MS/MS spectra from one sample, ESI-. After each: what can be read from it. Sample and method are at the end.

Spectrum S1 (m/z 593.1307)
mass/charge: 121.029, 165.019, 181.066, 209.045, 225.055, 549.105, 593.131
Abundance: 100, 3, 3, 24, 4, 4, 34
assignment: C7H5O2-, -, -, C10H9O5-, -, -, C30H25O13- (precursor)
ID: Ion C30H25O13-, likely [M-H]- of C30H26O13; structure open. Confidence 0.93. Energy setting: 27.5.
Ranked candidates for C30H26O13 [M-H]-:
- O=C(O)c1ccc(C(=O)OCCOC(=O)c2ccc(C(=O)OCCOC(=O)c3ccc(C(=O)OCCO)cc3)cc2)cc1 0.29
- not listed 0.71

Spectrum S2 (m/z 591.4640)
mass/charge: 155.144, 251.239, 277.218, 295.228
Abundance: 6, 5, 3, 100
assignment: C10H19O-, C17H31O-, -, C18H31O3-
ID: Composition C36H63O6-; not identified further. Confidence 0.99. Energy setting: 27.5.

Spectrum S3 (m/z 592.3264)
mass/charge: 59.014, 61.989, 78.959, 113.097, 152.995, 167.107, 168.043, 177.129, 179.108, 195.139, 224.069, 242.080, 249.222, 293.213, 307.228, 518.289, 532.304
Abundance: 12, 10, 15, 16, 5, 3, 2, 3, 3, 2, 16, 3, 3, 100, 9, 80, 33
assignment: C2H3O2-, -, O3P-, C7H13O-, C3H6O5P-, -, -, -, -, -, C7H15NO5P-, -, -, C18H29O3-, C19H31O3-, C25H45NO8P- loss of C3H6O2, C26H47NO8P- loss of C2H4O2
ID: Composition C28H51NO10P-; not identified further. Confidence 0.97. Energy setting: 27.5.

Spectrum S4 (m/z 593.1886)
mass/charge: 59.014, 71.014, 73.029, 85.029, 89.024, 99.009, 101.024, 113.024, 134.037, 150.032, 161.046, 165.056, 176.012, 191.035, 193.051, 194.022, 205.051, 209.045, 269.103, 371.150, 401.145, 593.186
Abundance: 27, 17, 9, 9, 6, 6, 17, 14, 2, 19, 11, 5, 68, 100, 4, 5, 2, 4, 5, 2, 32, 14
assignment: C2H3O2-, C3H3O2-, C3H5O2-, C4H5O2-, C3H5O3-, C4H3O3-, C4H5O3-, C5H5O3-, -, C8H6O3-•, C6H9O5-, C9H9O3-, -, C10H7O4-, -, -, -, C10H9O5-, C13H17O6-, -, C18H25O10-, C28H33O14- (precursor)
ID: Composition C28H33O14-; not identified further. Confidence 0.98. Energy setting: 27.5.

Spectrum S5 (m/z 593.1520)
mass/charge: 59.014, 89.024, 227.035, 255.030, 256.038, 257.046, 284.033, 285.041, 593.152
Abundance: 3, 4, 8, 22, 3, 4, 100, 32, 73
assignment: -, -, C13H7O4-, -, -, C14H9O5-, C15H8O6-•, C15H9O6-, C27H29O15- (precursor)
ID: [M-H]- of kaempferol-3-O-rutinoside (C27H30O15); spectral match. c1cc(-c2oc3cc(O)cc(O)c3c(=O)c2OC2OC(COC3OC(C)C(O)C(O)C3O)C(O)C(O)C2O)ccc1O Could also be Kaempferol-3-O-glucosyl(1-2)rhamnoside (CC1OC(Oc2c(-c3ccc(O)cc3)oc3cc(O)cc(O)c3c2=O)C(OC2OC(CO)C(O)C(O)C2O)C(O)C1O). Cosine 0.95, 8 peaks. Energy setting: 27.5.

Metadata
Study organism: Coptis chinensis
Acquired on: Q Exactive
Title: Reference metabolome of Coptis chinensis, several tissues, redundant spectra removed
